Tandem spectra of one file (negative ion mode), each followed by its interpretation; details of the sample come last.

MsmsSpectrum(spectrum_id="F1", parent_mz=207.0514, charge="1-", mz=[161.0460, 156.9214, 73.0299, 128.1014], intensity=[100, 100, 97, 65], annotation=["C6H9O5- (CH2O2 lost)", "", "C3H5O2- (C4H6O5 lost)", ""])
ID: Composition C7H11O7-; not identified further. Confidence 1.00. Observed at 2 s. Energy setting: 30.

MsmsSpectrum(spectrum_id="F2", parent_mz=129.0197, charge="1-", mz=[59.0140, 57.0348, 85.0303, 129.0197, 44.9981, 47.9530], intensity=[100, 78, 53, 46, 40, 34], annotation=["C2H3O2- (C3H2O2 lost)", "C3H5O- (C2O3 lost)", "C4H5O2- (CO2 lost)", "C5H5O4- precursor", "CHO2- (C4H4O2 lost)", ""])
ID: C5H5O4-; most likely C5H6O4 as [M-H]-. No structure assigned. Confidence 0.91. Observed at 5 s. Energy setting: 30.
Possible structures for C5H6O4 [M-H]- (probability): 2,5-dioxopentanoic acid, O=CCCC(=O)C(=O)O: 0.30 | Acetylpyruvic acid, CC(=O)CC(=O)C(=O)O: 0.18 | O=C1CCC(C(=O)O)O1: 0.07 | none of these: 0.45

MsmsSpectrum(spectrum_id="F3", parent_mz=145.0510, charge="1-", mz=[145.0512, 57.0349, 101.0614, 100.9265, 57.9881, 43.0227], intensity=[100, 60, 48, 34, 34, 28], annotation=["C6H9O4- precursor", "C3H5O- (C3H4O3 lost)", "C5H9O2- (CO2 lost)", "", "", ""])
ID: Composition C6H9O4-; not identified further. Confidence 0.99. Observed at 21 s. Energy setting: 30.

MsmsSpectrum(spectrum_id="F4", parent_mz=129.0560, charge="1-", mz=[59.0141, 129.0564, 57.0348, 85.0296, 85.0662, 41.9987], intensity=[100, 92, 52, 42, 38, 27], annotation=["C2H3O2- (C4H6O lost)", "C6H9O3- precursor", "C3H5O- (C3H4O2 lost)", "C4H5O2- (C2H4O lost)", "C5H9O- (CO2 lost)", ""])
ID: Composition C6H9O3-; not identified further. Confidence 1.00. Observed at 37 s. Energy setting: 30.

MsmsSpectrum(spectrum_id="F5", parent_mz=170.9431, charge="1-", mz=[88.9706, 170.9433, 80.9656, 90.9863, 127.0773, 141.8192, 116.9640], intensity=[100, 18, 18, 14, 9, 6, 6], annotation=["C2HO2S- (H2O3S lost)", "C2H3O5S2- precursor", "HO3S- (C2H2O2S lost)", "C2H3O2S- (SO3 lost)", "", "", ""])
ID: C2H3O5S2-; most likely C2H4O5S2 as [M-H]-. No structure assigned. Confidence 0.99. Observed at 39 s. Energy setting: 30.
Possible structures for C2H4O5S2 [M-H]- (probability): 2-sulfosulfanylacetic acid, O=C(O)CSS(=O)(=O)O: 0.14 | O=C(S)C(O)S(=O)(=O)O (in silico): 0.13 | 2-sulfanyl-2-sulfoacetic acid, O=C(O)C(S)S(=O)(=O)O: 0.07 | none of these: 0.66

MsmsSpectrum(spectrum_id="F6", parent_mz=147.0301, charge="1-", mz=[147.0306, 87.0091, 85.0302, 129.0193], intensity=[100, 62, 54, 48], annotation=["C5H7O5- precursor", "C3H3O3- (C2H4O2 lost)", "C4H5O2- (CH2O3 lost)", "C5H5O4- (H2O lost)"])
ID: Composition C5H7O5-; not identified further. Confidence 1.00. Observed at 41 s. Energy setting: 30.

MsmsSpectrum(spectrum_id="F7", parent_mz=201.0408, charge="1-", mz=[111.0091, 156.0670, 201.0405, 59.0140, 82.0313], intensity=[100, 96, 94, 28, 18], annotation=["C5H3O3- (C3H6O3 lost)", "", "C8H9O6- precursor", "C2H3O2- (C6H6O4 lost)", ""])
ID: Composition C8H9O6-; not identified further. Confidence 0.97. Observed at 41 s. Energy setting: 30.
Possible structures for C8H10O6 [M-H]- (probability): 2-(1,2-dihydroxypropyl)-1,3-dioxepine-4,7-dione, CC(O)C(O)C1OC(=O)C=CC(=O)O1: 0.28 | CC(=O)OC1C=COC(C(=O)O)C1O: 0.08 | 2-[2-(2-ethoxy-2-oxoethyl)-3-oxooxiran-2-yl]acetic acid, CCOC(=O)CC1(CC(=O)O)OC1=O: 0.07 | none of these: 0.57

MsmsSpectrum(spectrum_id="F8", parent_mz=129.0196, charge="1-", mz=[85.0298, 59.0141, 129.0202, 85.0658, 57.0350, 108.8712, 116.8989, 83.9136], intensity=[100, 84, 56, 47, 39, 29, 27, 25], annotation=["C4H5O2- (CO2 lost)", "C2H3O2- (C3H2O2 lost)", "C5H5O4- precursor", "", "C3H5O- (C2O3 lost)", "", "", ""])
ID: C5H5O4-; most likely C5H6O4 as [M-H]-. No structure assigned. Confidence 0.95. Observed at 43 s. Energy setting: 30.
Possible structures for C5H6O4 [M-H]- (probability): Itaconic acid, C=C(CC(=O)O)C(=O)O: 0.19 | Acetylpyruvic acid, CC(=O)CC(=O)C(=O)O: 0.09 | 3-hydroxy-3-methyloxolane-2,5-dione, CC1(O)CC(=O)OC1=O: 0.04 | O=C1CCC(C(=O)O)O1: 0.04 | none of these: 0.64

MsmsSpectrum(spectrum_id="F9", parent_mz=259.0133, charge="1-", mz=[259.0131, 198.9923, 96.9604, 168.9819, 138.9724], intensity=[100, 47, 35, 8, 5], annotation=["C6H11O9S- precursor", "C4H7O7S- (C2H4O2 lost)", "HO4S- (C6H10O5 lost)", "C3H5O6S- (C3H6O3 lost)", ""])
ID: Composition C6H11O9S-; not identified further. Likely class: Organooxygen compounds. Confidence 1.00. Observed at 43 s. Energy setting: 30.

MsmsSpectrum(spectrum_id="F10", parent_mz=132.0305, charge="1-", mz=[102.0197, 132.0308, 70.0301, 58.0301, 88.0408, 115.0043, 93.9818], intensity=[100, 94, 61, 57, 50, 41, 21], annotation=["C3H4NO3- (CH2O lost)", "C4H6NO4- precursor", "C3H4NO- (CH2O3 lost)", "C2H4NO- (C2H2O3 lost)", "C3H6NO2- (CO2 lost)", "C4H3O4- (NH3 lost)", ""])
ID: C4H6NO4-; most likely C4H7NO4 as [M-H]-. No structure assigned. Likely class: Carboxylic acids and derivatives. Confidence 0.96. Observed at 43 s. Energy setting: 30.
Possible structures for C4H7NO4 [M-H]- (probability): 3-amino-4-hydroxy-2-oxobutanoic acid, NC(CO)C(=O)C(=O)O: 0.06 | 2-amino-2-formyl-3-hydroxypropanoic acid, NC(C=O)(CO)C(=O)O: 0.05 | 2-formamido-3-hydroxypropanoic acid, O=CNC(CO)C(=O)O (in silico): 0.03 | none of these: 0.86

MsmsSpectrum(spectrum_id="F11", parent_mz=191.0565, charge="1-", mz=[173.0459, 129.0197, 191.0566, 101.0247, 129.0559, 85.0297, 147.0304, 89.0246, 111.0455, 145.0516, 103.0406, 57.0347, 59.0140, 111.0088], intensity=[100, 89, 79, 38, 38, 19, 14, 12, 9, 8, 8, 7, 5, 4], annotation=["C7H9O5- (H2O lost)", "C5H5O4- (C2H6O2 lost)", "C7H11O6- precursor", "C4H5O3- (C3H6O3 lost)", "C6H9O3- (CH2O3 lost)", "C4H5O2- (C3H6O4 lost)", "C5H7O5- (C2H4O lost)", "C3H5O3- (C4H6O3 lost)", "C6H7O2- (CH4O4 lost)", "C6H9O4- (CH2O2 lost)", "C4H7O3- (C3H4O3 lost)", "C3H5O- (C4H6O5 lost)", "C2H3O2- (C5H8O4 lost)", ""])
ID: Composition C7H11O6-; not identified further. Confidence 1.00. Observed at 44 s. Energy setting: 30.

MsmsSpectrum(spectrum_id="F12", parent_mz=321.0835, charge="1-", mz=[87.0090, 175.0249, 217.0365, 97.0297, 85.0298, 73.0298, 164.8960, 169.0148, 214.0225, 113.0249, 103.0406, 157.0150, 258.0115, 115.0041, 302.8407, 59.0143, 115.0403, 95.0141, 69.0350, 61.9890, 258.8047, 52.9491, 90.9899], intensity=[100, 39, 26, 23, 23, 22, 16, 16, 15, 14, 14, 12, 11, 9, 7, 7, 7, 6, 5, 5, 4, 4, 4], annotation=["C3H3O3-", "C6H7O6- (C6H10O4 lost)", "C8H9O7- (C4H8O3 lost)", "C5H5O2-", "C4H5O2-", "C3H5O2-", "", "C7H5O5- (C5H12O5 lost)", "", "C5H5O3-", "C4H7O3-", "C6H5O5- (C6H12O5 lost)", "", "C4H3O4-", "", "C2H3O2-", "C5H7O3-", "C5H3O2-", "C4H5O-", "", "", "", ""])
ID: C12H17O10-; most likely C12H18O10 as [M-H]-. No structure assigned. Confidence 0.96. Observed at 45 s. Energy setting: 30.
Possible structures for C12H18O10 [M-H]- (probability): Lepidimoic acid, CC1OC(O)C(OC2OC(C(=O)O)=CC(O)C2O)C(O)C1O: 0.18 | CC(O)C(O)C(O)C(C=O)OC1OC(C(=O)O)=CC(O)C1O: 0.06 | CC(O)C1OC(O)C(OC2OC(C(=O)O)=CC(O)C2O)C1O: 0.06 | O=C1OC(C(O)CO)C(O)=C1OC1OC(CO)C(O)CC1O: 0.03 | none of these: 0.67

MsmsSpectrum(spectrum_id="F13", parent_mz=169.0145, charge="1-", mz=[125.0248, 169.0137, 149.1157, 63.0856, 54.8981], intensity=[100, 64, 9, 8, 8], annotation=["C6H5O3- (CO2 lost)", "C7H5O5- precursor", "", "", ""])
ID: C7H5O5-; most likely C7H6O5 as [M-H]-. No structure assigned. Confidence 0.98. Observed at 46 s. Energy setting: 30.
Possible structures for C7H6O5 [M-H]- (probability): Phloroglucinol carboxylic acid, O=C(O)c1c(O)cc(O)cc1O: 0.30 | Gallic acid, O=C(O)c1cc(O)c(O)c(O)c1: 0.11 | none of these: 0.59

MsmsSpectrum(spectrum_id="F14", parent_mz=143.0353, charge="1-", mz=[85.0300, 71.0142, 143.0355, 87.0090], intensity=[100, 95, 58, 40], annotation=["C4H5O2- (C2H2O2 lost)", "C3H3O2- (C3H4O2 lost)", "C6H7O4- precursor", "C3H3O3- (C3H4O lost)"])
ID: Composition C6H7O4-; not identified further. Confidence 1.00. Observed at 48 s. Energy setting: 30.

MsmsSpectrum(spectrum_id="F15", parent_mz=171.0666, charge="1-", mz=[127.0768, 171.0670, 138.9712, 141.8931, 164.1565, 73.0514], intensity=[100, 21, 10, 8, 8, 7], annotation=["C7H11O2- (CO2 lost)", "C8H11O4- precursor", "", "", "", ""])
ID: C8H11O4-; most likely C8H12O4 as [M-H]-. No structure assigned. Confidence 0.94. Observed at 50 s. Energy setting: 30.
Possible structures for C8H12O4 [M-H]- (probability): 1,4-Cyclohexanedicarboxylic acid, O=C(O)C1CCC(C(=O)O)CC1: 0.34 | none of these: 0.66

MsmsSpectrum(spectrum_id="F16", parent_mz=173.0458, charge="1-", mz=[129.0561, 173.0459, 111.0455, 154.9478, 85.0297, 129.0197, 59.0140, 85.0661, 101.0248, 145.0510, 67.0554, 83.0504, 57.0347, 155.0354], intensity=[100, 92, 80, 63, 39, 37, 20, 18, 18, 16, 6, 6, 6, 3], annotation=["C6H9O3- (CO2 lost)", "C7H9O5- precursor", "C6H7O2- (CH2O3 lost)", "", "C4H5O2- (C3H4O3 lost)", "C5H5O4- (C2H4O lost)", "C2H3O2- (C5H6O3 lost)", "C5H9O- (C2O4 lost)", "C4H5O3- (C3H4O2 lost)", "C6H9O4- (CO lost)", "C5H7- (C2H2O5 lost)", "C5H7O- (C2H2O4 lost)", "C3H5O- (C4H4O4 lost)", ""])
ID: C7H9O5-; most likely C7H10O5 as [M-H]-. No structure assigned. Confidence 0.99. Observed at 66 s. Energy setting: 30.
Possible structures for C7H10O5 [M-H]- (probability): 2-Oxoheptanedioic acid, O=C(O)CCCCC(=O)C(=O)O: 0.30 | C=C(C(=O)O)C(O)CCC(=O)O (in silico): 0.05 | 2-(2-oxoethyl)pentanedioic acid, O=CCC(CCC(=O)O)C(=O)O: 0.04 | O=C(O)CCC1OC(=O)CC1O (in silico): 0.03 | none of these: 0.58

MsmsSpectrum(spectrum_id="F17", parent_mz=129.0560, charge="1-", mz=[59.0140, 129.0562, 57.0347, 85.0662, 85.0297, 111.0455, 44.9983, 71.0142, 101.0250, 56.0281], intensity=[100, 85, 41, 34, 25, 14, 9, 6, 5, 4], annotation=["C2H3O2- (C4H6O lost)", "C6H9O3- precursor", "C3H5O- (C3H4O2 lost)", "C5H9O- (CO2 lost)", "C4H5O2- (C2H4O lost)", "C6H7O2- (H2O lost)", "CHO2- (C5H8O lost)", "C3H3O2- (C3H6O lost)", "C4H5O3- (C2H4 lost)", ""])
ID: Composition C6H9O3-; not identified further. Confidence 1.00. Observed at 68 s. Energy setting: 30.

MsmsSpectrum(spectrum_id="F18", parent_mz=191.0565, charge="1-", mz=[173.0458, 129.0197, 191.0565, 176.0119, 129.0560, 101.0248, 147.0305, 85.0297, 103.0406, 145.0511, 111.0458, 89.0248, 57.0348, 148.0169, 59.0143, 174.0501], intensity=[100, 94, 73, 65, 41, 38, 18, 14, 12, 11, 10, 9, 6, 5, 5, 3], annotation=["C7H9O5- (H2O lost)", "C5H5O4- (C2H6O2 lost)", "C7H11O6- precursor", "", "C6H9O3- (CH2O3 lost)", "C4H5O3- (C3H6O3 lost)", "C5H7O5- (C2H4O lost)", "C4H5O2- (C3H6O4 lost)", "C4H7O3- (C3H4O3 lost)", "C6H9O4- (CH2O2 lost)", "C6H7O2- (CH4O4 lost)", "C3H5O3- (C4H6O3 lost)", "C3H5O- (C4H6O5 lost)", "", "C2H3O2- (C5H8O4 lost)", ""])
ID: Composition C7H11O6-; not identified further. Confidence 1.00. Observed at 69 s. Energy setting: 30.

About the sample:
Sample origin: Staphylococcus xylosus
Instrument: Thermo Orbitrap Exploris 120
This injection: strain: isolate E63; group: psychrophile; method: negative ion mode; material: sterilized milk culture; treatment: psychrophilic isolate inoculated, 6.5 C for 10 days; chromatography: Reversed phase; ACQUITY UPLC HSS T3 (150 x 2.1mm,1.8um)
Data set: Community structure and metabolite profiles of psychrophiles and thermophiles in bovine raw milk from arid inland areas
